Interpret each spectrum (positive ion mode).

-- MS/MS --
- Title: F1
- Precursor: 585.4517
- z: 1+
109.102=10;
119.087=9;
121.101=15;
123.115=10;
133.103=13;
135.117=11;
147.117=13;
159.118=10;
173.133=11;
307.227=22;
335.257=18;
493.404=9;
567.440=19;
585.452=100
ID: Best ion formula, uncertain: C37H61O5+. RT = 548 s.
Assigned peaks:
  109.102: C8H13+
  119.087: C9H11+
  121.101: C9H13+
  135.117: C10H15+
  147.117: C11H15+
  173.133: C13H17+
  307.227: C19H31O3+
  493.404: C34H53O2+ loss of C3H8O3
  567.440: C37H59O4+ loss of H2O
  585.452: C37H61O5+ precursor

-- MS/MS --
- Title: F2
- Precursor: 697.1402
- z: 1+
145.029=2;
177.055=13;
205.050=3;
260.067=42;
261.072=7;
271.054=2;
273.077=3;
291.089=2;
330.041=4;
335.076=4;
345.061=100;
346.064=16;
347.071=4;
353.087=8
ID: The ion is C33H29O17+. (p = 0.94). RT = 324 s.
Assigned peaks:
  177.055: C10H9O3+
  345.061: C17H13O8+
  353.087: C16H17O9+

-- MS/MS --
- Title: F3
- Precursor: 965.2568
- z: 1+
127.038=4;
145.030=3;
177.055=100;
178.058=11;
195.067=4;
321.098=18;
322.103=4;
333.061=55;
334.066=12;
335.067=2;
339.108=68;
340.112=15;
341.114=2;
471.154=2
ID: The ion is C43H49O25+. Class: Flavonoids. (p = 0.98). RT = 233 s.
Assigned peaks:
  177.055: C10H9O3+
  321.098: C16H17O7+
  333.061: C16H13O8+
  339.108: C16H19O8+

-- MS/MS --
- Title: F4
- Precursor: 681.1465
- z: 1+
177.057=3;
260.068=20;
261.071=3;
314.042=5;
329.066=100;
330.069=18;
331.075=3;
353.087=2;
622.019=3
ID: Best ion formula, uncertain: C33H29O16+. (p = 0.74). RT = 339 s.
Assigned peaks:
  260.068: C14H12O5+•
  329.066: C17H13O7+

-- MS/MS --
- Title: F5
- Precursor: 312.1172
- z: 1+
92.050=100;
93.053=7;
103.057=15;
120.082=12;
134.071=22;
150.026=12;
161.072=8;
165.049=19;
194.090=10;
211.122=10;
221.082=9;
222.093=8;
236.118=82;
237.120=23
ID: Level 2: Fenamidone | C17H17N3OS | [M+H]+ | c1ccc(C2(C)N=C(SC)N(Nc3ccccc3)C2=O)cc1. RT = 367 s.
Assigned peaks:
  92.050: C6H6N+ from *Nc1ccccc1
  103.057: C5H11S+
  134.071: C7H8N3+
  161.072: C9H9N2O+
  165.049: C8H9N2S+
  211.122: C14H15N2+
  236.118: C15H14N3+ loss of C2H4OS

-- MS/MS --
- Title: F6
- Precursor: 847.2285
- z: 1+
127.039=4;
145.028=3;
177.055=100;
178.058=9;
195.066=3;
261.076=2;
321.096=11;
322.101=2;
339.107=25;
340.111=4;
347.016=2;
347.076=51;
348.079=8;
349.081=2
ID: The ion is C39H43O21+. (p = 0.99). RT = 254 s.
Assigned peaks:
  127.039: C6H7O3+
  177.055: C10H9O3+
  339.107: C16H19O8+
  347.076: C17H15O8+

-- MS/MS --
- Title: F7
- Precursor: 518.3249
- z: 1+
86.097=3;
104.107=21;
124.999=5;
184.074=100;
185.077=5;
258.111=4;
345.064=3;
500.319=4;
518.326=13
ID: lysophosphatidylcholine; LPC 18:3; C26H48NO7P; [M+H]+. RT = 391 s.
Assigned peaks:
  104.107: C5H14NO+
  124.999: C2H6O4P+
  184.074: C5H15NO4P+
  518.326: C26H49NO7P+ precursor

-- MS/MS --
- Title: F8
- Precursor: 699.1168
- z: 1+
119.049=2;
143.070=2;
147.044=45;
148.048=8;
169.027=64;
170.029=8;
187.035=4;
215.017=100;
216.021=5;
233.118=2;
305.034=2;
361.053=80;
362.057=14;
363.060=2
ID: Ion C30H28NaO18+, likely [2M+Na]+ of C15H14O9; structure open. Another ion of the same compound would help confirm this. (p = 0.92). RT = 225 s.
Assigned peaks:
  147.044: C9H7O2+
  169.027: C9H6NaO2+
  215.017: C6H8NaO7+
  361.053: C15H14NaO9+

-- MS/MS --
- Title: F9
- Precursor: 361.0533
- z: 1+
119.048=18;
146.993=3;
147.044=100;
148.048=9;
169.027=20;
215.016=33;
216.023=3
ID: Ion C15H14NaO9+, likely [M+Na]+ of C15H14O9; structure open. (p = 1.00). RT = 225 s.
Ranked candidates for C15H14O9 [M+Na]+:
  2-O-acetyl-trans-coutaric acid, CC(=O)OC(C(=O)O)C(OC(=O)C=Cc1ccc(O)cc1)C(=O)O: 0.10
  O=C(O)CC(C(=O)O)C(OC(=O)C=Cc1ccc(O)cc1)C(=O)O: 0.07
  O=C(O)CC(CC(=O)O)(OC(=O)C=Cc1ccc(O)cc1)C(=O)O (in silico): 0.04
  something else: 0.79
Assigned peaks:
  147.044: C9H7O2+
  169.027: C9H6NaO2+
  215.016: C6H8NaO7+

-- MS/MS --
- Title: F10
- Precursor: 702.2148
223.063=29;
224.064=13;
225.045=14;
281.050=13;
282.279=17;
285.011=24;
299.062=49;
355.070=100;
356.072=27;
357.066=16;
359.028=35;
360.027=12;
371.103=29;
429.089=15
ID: No annotation. RT = 602 s

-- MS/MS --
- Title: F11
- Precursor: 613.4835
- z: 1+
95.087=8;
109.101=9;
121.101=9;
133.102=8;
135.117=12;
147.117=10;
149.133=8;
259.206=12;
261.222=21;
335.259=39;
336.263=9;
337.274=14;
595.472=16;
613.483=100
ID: The ion is C39H65O5+. Class: Glycerolipids. (p = 1.00). RT = 607 s.
Assigned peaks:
  95.087: C7H11+
  109.101: C8H13+
  121.101: C9H13+
  133.102: C10H13+
  135.117: C10H15+
  147.117: C11H15+
  149.133: C11H17+
  259.206: C18H27O+
  261.222: C18H29O+
  335.259: C21H35O3+
  337.274: C21H37O3+
  595.472: C39H63O4+ loss of H2O
  613.483: C39H65O5+ precursor

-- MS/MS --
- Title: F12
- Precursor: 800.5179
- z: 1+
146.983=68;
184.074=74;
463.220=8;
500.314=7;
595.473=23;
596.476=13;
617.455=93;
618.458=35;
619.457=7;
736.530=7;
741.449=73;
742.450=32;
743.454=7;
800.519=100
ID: Ion C44H76NNaO8P+, likely [M+Na]+ of C44H76NO8P; structure open. (p = 0.96). RT = 596 s.
Assigned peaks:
  146.983: C2H5NaO4P+
  736.530: C42H75NO7P+ loss of C2HNaO
  741.449: C41H67NaO8P+ loss of C3H9N
  800.519: C44H76NNaO8P+ precursor

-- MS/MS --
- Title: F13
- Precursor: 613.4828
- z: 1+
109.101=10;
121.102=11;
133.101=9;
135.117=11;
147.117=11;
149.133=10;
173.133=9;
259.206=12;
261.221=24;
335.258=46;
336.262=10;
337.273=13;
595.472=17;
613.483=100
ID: The ion is C39H65O5+. (p = 1.00). RT = 575 s.
Assigned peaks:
  109.101: C8H13+
  121.102: C9H13+
  133.101: C10H13+
  135.117: C10H15+
  147.117: C11H15+
  149.133: C11H17+
  173.133: C13H17+
  259.206: C18H27O+
  261.221: C18H29O+
  335.258: C21H35O3+
  337.273: C21H37O3+
  595.472: C39H63O4+ loss of H2O
  613.483: C39H65O5+ precursor

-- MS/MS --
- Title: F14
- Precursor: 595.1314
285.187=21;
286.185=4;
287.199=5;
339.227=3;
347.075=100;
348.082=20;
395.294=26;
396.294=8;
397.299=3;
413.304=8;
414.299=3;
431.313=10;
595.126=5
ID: Unknown. RT = 266 s

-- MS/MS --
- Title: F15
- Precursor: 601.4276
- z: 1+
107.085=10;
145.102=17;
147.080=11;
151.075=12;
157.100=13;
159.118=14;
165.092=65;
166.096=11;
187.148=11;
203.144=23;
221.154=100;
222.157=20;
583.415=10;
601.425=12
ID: The ion is C40H57O4+. (p = 1.00). RT = 545 s.
Assigned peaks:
  145.102: C11H13+
  147.080: C10H11O+
  151.075: C9H11O2+
  165.092: C10H13O2+
  187.148: C14H19+
  203.144: C14H19O+
  221.154: C14H21O2+
  583.415: C40H55O3+ loss of H2O
  601.425: C40H57O4+ precursor

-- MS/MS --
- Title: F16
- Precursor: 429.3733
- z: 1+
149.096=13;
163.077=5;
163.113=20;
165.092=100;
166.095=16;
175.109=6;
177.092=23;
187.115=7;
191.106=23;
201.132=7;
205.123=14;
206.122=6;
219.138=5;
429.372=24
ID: The ion is C29H49O2+. (p = 0.98). RT = 630 s.
Ranked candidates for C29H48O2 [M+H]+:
  Cc1c(C)c2c(c(C)c1O)CCC(C)(C=CCC(C)CCCC(C)CCCC(C)C)O2: 0.26
  something else: 0.74
Assigned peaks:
  149.096: C10H13O+
  163.113: C11H15O+
  165.092: C10H13O2+
  177.092: C11H13O2+
  191.106: C12H15O2+
  205.123: C13H17O2+
  219.138: C14H19O2+
  429.372: C29H49O2+ precursor

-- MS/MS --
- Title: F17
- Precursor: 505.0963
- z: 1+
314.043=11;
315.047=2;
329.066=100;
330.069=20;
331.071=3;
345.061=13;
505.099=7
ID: Ion C23H21O13+, likely [M+H]+ of C23H20O13; structure open. (p = 1.00). RT = 279 s.
Assigned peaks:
  314.043: C16H10O7+•
  329.066: C17H13O7+
  345.061: C17H13O8+
  505.099: C23H21O13+ precursor

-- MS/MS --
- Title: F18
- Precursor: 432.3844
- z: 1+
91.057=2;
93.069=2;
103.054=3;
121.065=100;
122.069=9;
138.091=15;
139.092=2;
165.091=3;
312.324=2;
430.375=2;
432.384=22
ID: C28H49NO2, [M+H]+, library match (level 2). SMILES CCCCCCCCCCCCCCCCCCCC(=O)NCCc1ccc(O)cc1 Chain isomers are possible. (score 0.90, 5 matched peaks). RT = 585 s.
Assigned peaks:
  93.069: C7H9+
  103.054: C8H7+
  121.065: C8H9O+
  138.091: C8H12NO+
  432.384: C28H50NO2+ precursor

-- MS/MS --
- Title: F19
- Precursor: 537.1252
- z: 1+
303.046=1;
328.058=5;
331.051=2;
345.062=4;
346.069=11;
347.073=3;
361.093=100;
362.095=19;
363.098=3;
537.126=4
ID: Ion C24H25O14+, likely [M+H]+ of C24H24O14; structure open. (p = 0.98). RT = 259 s.
Assigned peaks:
  346.069: C17H14O8+•
  361.093: C18H17O8+
  537.126: C24H25O14+ precursor

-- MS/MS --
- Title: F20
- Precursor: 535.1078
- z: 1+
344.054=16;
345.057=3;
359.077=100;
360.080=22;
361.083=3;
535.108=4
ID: Ion C24H23O14+, likely [M+H]+ of C24H22O14; structure open. (p = 0.99). RT = 283 s.
Ranked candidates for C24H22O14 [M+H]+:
  COc1cc(-c2oc3cc4c(c(O)c3c(=O)c2OC)OCO4)ccc1OC1OC(C(=O)O)C(O)C(O)C1O: 0.13
  something else: 0.87
Assigned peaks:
  344.054: C17H12O8+•
  359.077: C18H15O8+
  535.108: C24H23O14+ precursor

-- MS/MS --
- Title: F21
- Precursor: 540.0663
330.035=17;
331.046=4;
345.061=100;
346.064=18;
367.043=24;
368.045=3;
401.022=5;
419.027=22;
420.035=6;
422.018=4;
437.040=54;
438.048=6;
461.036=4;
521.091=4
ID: Unknown. RT = 276 s

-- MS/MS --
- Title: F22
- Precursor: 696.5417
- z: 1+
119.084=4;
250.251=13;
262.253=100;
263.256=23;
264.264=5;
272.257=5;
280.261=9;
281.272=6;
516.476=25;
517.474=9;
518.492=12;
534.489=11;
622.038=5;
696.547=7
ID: Ion C40H74NO8+, likely [M+H]+ of C40H73NO8; structure open. Class: Sphingolipids. (p = 0.99). RT = 599 s.
Assigned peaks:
  262.253: C18H32N+
  518.492: C34H64NO2+
  534.489: C34H64NO3+
  696.547: C40H74NO8+ precursor

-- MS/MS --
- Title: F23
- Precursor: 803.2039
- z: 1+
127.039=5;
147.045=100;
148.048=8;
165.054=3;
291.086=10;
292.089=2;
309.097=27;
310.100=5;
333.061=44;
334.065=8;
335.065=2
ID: The ion is C37H39O20+. (p = 0.99). RT = 238 s.
Assigned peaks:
  127.039: C6H7O3+
  147.045: C9H7O2+
  291.086: C15H15O6+
  309.097: C15H17O7+
  333.061: C16H13O8+

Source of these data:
Source given for the study: food metagenome
MS platform: maXis
Extract: ethanol-water
Material: food
Method: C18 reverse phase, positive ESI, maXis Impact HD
Title: GFOP - Food - Plate1-26;28
Tags: Food, Global FoodOmics, GFOP, Beverage
